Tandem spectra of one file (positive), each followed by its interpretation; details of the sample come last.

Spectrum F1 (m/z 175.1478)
69.070, 8% <C5H9+>; 81.070, 4% <C6H9+ (C7H10 lost)>; 91.054, 3% <C7H7+ (C6H12 lost)>; 92.900, 6%
93.070, 4% <C7H9+ (C6H10 lost)>; 95.085, 9% <C7H11+ (C6H8 lost)>; 105.070, 13% <C8H9+ (C5H10 lost)>; 119.085, 54% <C9H11+ (C4H8 lost)>
120.088, 2%; 133.101, 38% <C10H13+ (C3H6 lost)>; 133.927, 6%; 147.117, 9% <C11H15+ (C2H4 lost)>
151.938, 15%; 175.148, 100% <precursor>
-> Composition C13H19+; not identified further. Estimated probability 1.00. Elutes at 8.1 min.

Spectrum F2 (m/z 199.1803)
74.097, 100% <C4H12N+>; 83.086, 4% <C6H11+>; 91.054, 26% <C7H7+>; 100.029, 3%
100.076, 35% <C5H10NO+ (C6H13N lost)>; 115.964, 5%; 116.961, 4%; 117.959, 31%
134.972, 6%; 135.970, 4%; 148.090, 3%; 158.154, 5% <C9H20NO+ (C2H3N lost)>
160.198, 3%; 199.180, 23% <precursor>
-> C11H23N2O+; most likely C11H22N2O as [M+H]+. No structure assigned. Estimated probability 0.94. Elutes at 8.5 min.
Possible structures for C11H22N2O [M+H]+ (probability): 0.38 3-cyclohexyl-1,1-diethylurea, CCN(CC)C(=O)NC1CCCCC1; 0.62 not listed

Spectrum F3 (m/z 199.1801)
72.045, 3%; 74.097, 100% <C4H12N+>; 93.974, 3%; 100.076, 34% <C5H10NO+ (C6H13N lost)>
115.964, 3%; 117.102, 3%; 117.960, 13%; 158.154, 6% <C9H20NO+ (C2H3N lost)>
199.181, 17% <precursor>
-> C11H23N2O+; most likely C11H22N2O as [M+H]+. No structure assigned. Likely class: Organic carbonic acids and derivatives. Estimated probability 0.98. Elutes at 9.6 min.
Possible structures for C11H22N2O [M+H]+ (probability): 0.35 3-cyclohexyl-1,1-diethylurea, CCN(CC)C(=O)NC1CCCCC1; 0.65 not listed

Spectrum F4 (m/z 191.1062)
69.070, 5% <C5H9+>; 95.086, 19% <C7H11+ (C5H4O2 lost)>; 107.085, 21% <C8H11+ (C4H4O2 lost)>; 121.101, 27% <C9H13+ (C3H2O2 lost)>
135.080, 8% <C9H11O+ (C3H4O lost)>; 135.117, 9% <C10H15+ (C2O2 lost)>; 145.101, 7% <C11H13+ (CH2O2 lost)>; 148.086, 5%
149.024, 10%; 163.111, 7% <C11H15O+ (CO lost)>; 167.056, 7%; 168.118, 6%
172.078, 5%; 191.107, 100% <precursor>
-> Composition C12H15O2+; not identified further. Estimated probability 0.98. Elutes at 7.6 min.
Possible structures for C12H14O2 [M+H]+ (probability): 0.10 6-ethyl-3-ethylidenecyclohexa-1,5-diene-1,4-dicarbaldehyde, CC=C1C=C(C=O)C(CC)=CC1C=O; 0.05 2,3,6,7-tetramethylocta-2,6-dien-4-ynedial, CC(C#CC(C)=C(C)C=O)=C(C)C=O; 0.85 not listed

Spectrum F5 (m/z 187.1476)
55.055, 3%; 57.070, 10% <C4H9+>; 67.055, 3%; 69.070, 2%
83.085, 4% <C6H11+>; 88.021, 26%; 105.070, 4% <C8H9+ (C6H10 lost)>; 119.085, 3%
122.964, 3%; 131.085, 27% <C10H11+ (C4H8 lost)>; 145.101, 82% <C11H13+ (C3H6 lost)>; 146.104, 4%
159.117, 19% <C12H15+ (C2H4 lost)>; 187.148, 100% <precursor>
-> Composition C14H19+; not identified further. Estimated probability 1.00. Elutes at 7.3 min.

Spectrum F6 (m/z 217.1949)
81.070, 11% <C6H9+>; 95.085, 27% <C7H11+>; 105.070, 13% <C8H9+>; 107.085, 19% <C8H11+>
109.101, 36% <C8H13+>; 119.085, 20% <C9H11+ (C7H14 lost)>; 121.101, 23% <C9H13+ (C7H12 lost)>; 123.117, 15% <C9H15+ (C7H10 lost)>
133.101, 17% <C10H13+ (C6H12 lost)>; 135.117, 9% <C10H15+ (C6H10 lost)>; 147.117, 22% <C11H15+ (C5H10 lost)>; 161.132, 39% <C12H17+ (C4H8 lost)>
175.148, 13% <C13H19+ (C3H6 lost)>; 217.195, 100% <precursor>
-> Composition C16H25+; not identified further. Estimated probability 1.00. Elutes at 8.0 min.

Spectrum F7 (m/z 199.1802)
72.045, 3%; 74.097, 100% <C4H12N+>; 79.996, 2%; 91.054, 17% <C7H7+>
100.076, 27% <C5H10NO+ (C6H13N lost)>; 115.964, 3%; 117.959, 25%; 135.970, 3%
158.154, 13% <C9H20NO+ (C2H3N lost)>; 199.180, 26% <precursor>
-> C11H23N2O+; most likely C11H22N2O as [M+H]+. No structure assigned. Likely class: Organic carbonic acids and derivatives. Estimated probability 0.95. Elutes at 9.0 min.
Possible structures for C11H22N2O [M+H]+ (probability): 0.38 3-cyclohexyl-1,1-diethylurea, CCN(CC)C(=O)NC1CCCCC1; 0.62 not listed

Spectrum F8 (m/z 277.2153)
67.054, 17% <C5H7+>; 79.054, 25% <C6H7+>; 81.070, 33% <C6H9+>; 93.070, 48% <C7H9+>
95.085, 20% <C7H11+>; 107.085, 28% <C8H11+>; 109.101, 13% <C8H13+>; 111.080, 27% <C7H11O+>
121.101, 35% <C9H13+>; 133.101, 23% <C10H13+>; 135.117, 29% <C10H15+>; 149.132, 21% <C11H17+>
259.205, 14% <C18H27O+ (H2O lost)>; 277.215, 100% <precursor>
-> Composition C18H29O2+; not identified further. May be an in-source fragment. Estimated probability 1.00. Elutes at 7.5 min.

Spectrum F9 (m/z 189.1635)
69.070, 6% <C5H9+>; 81.070, 14% <C6H9+>; 91.054, 6% <C7H7+ (C7H14 lost)>; 95.086, 23% <C7H11+ (C7H10 lost)>
105.070, 32% <C8H9+ (C6H12 lost)>; 107.086, 13% <C8H11+ (C6H10 lost)>; 109.101, 6% <C8H13+ (C6H8 lost)>; 119.085, 44% <C9H11+ (C5H10 lost)>
121.101, 7% <C9H13+ (C5H8 lost)>; 133.101, 62% <C10H13+ (C4H8 lost)>; 147.117, 30% <C11H15+ (C3H6 lost)>; 149.023, 8%
161.132, 16% <C12H17+ (C2H4 lost)>; 189.164, 100% <precursor>
-> Composition C14H21+; not identified further. Estimated probability 1.00. Elutes at 8.0 min.

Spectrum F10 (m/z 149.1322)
67.054, 13% <C5H7+ (C6H10 lost)>; 69.070, 9% <C5H9+ (C6H8 lost)>; 79.054, 30% <C6H7+ (C5H10 lost)>; 81.070, 54% <C6H9+ (C5H8 lost)>
93.070, 93% <C7H9+ (C4H8 lost)>; 105.070, 12% <C8H9+ (C3H8 lost)>; 107.060, 8%; 107.085, 47% <C8H11+ (C3H6 lost)>
109.076, 9%; 119.917, 8%; 121.028, 51%; 121.064, 9%
121.101, 52% <C9H13+ (C2H4 lost)>; 149.132, 100% <precursor>
-> Composition C11H17+; not identified further. Estimated probability 1.00. Elutes at 7.6 min.

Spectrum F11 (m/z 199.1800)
60.007, 3%; 69.070, 3%; 74.097, 100% <C4H12N+>; 76.933, 4%
83.086, 5% <C6H11+>; 91.054, 23% <C7H7+>; 100.076, 22% <C5H10NO+ (C6H13N lost)>; 115.964, 4%
117.959, 33%; 135.969, 8%; 158.154, 8% <C9H20NO+ (C2H3N lost)>; 199.181, 20% <precursor>
-> C11H23N2O+; most likely C11H22N2O as [M+H]+. No structure assigned. Estimated probability 0.95. Elutes at 8.0 min.
Possible structures for C11H22N2O [M+H]+ (probability): 0.38 3-cyclohexyl-1,1-diethylurea, CCN(CC)C(=O)NC1CCCCC1; 0.62 not listed

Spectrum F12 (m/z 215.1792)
95.085, 5% <C7H11+>; 105.070, 5% <C8H9+>; 107.085, 13% <C8H11+>; 119.085, 9% <C9H11+ (C7H12 lost)>
121.101, 12% <C9H13+ (C7H10 lost)>; 131.085, 21% <C10H11+ (C6H12 lost)>; 133.101, 9% <C10H13+ (C6H10 lost)>; 133.927, 13%
145.101, 23% <C11H13+ (C5H10 lost)>; 151.938, 23%; 159.117, 44% <C12H15+ (C4H8 lost)>; 173.132, 24% <C13H17+ (C3H6 lost)>
187.148, 10% <C14H19+ (C2H4 lost)>; 215.179, 100% <precursor>
-> Composition C16H23+; not identified further. Estimated probability 1.00. Elutes at 7.3 min.

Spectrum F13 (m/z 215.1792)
57.070, 6% <C4H9+>; 105.070, 6% <C8H9+>; 107.085, 11% <C8H11+>; 109.101, 7% <C8H13+>
119.085, 8% <C9H11+ (C7H12 lost)>; 121.101, 10% <C9H13+ (C7H10 lost)>; 131.085, 31% <C10H11+ (C6H12 lost)>; 133.101, 7% <C10H13+ (C6H10 lost)>
133.928, 11%; 145.101, 29% <C11H13+ (C5H10 lost)>; 151.938, 28%; 159.117, 40% <C12H15+ (C4H8 lost)>
173.132, 27% <C13H17+ (C3H6 lost)>; 215.179, 100% <precursor>
-> Composition C16H23+; not identified further. Estimated probability 1.00. Elutes at 8.1 min.

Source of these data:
Sample origin: Mus musculus
Acquired on: Q Exactive
Method: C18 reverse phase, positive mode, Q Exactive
Time: necropsy
Sleep: sleep deprivation
Extract: methanol-water (1:1)
Material: stool
Treatment: BBS (control)
Strain: C57BL/6N
Latitude and longitude as deposited: 42.06 N, 87.67 W
Title: ONR Primary - Stool
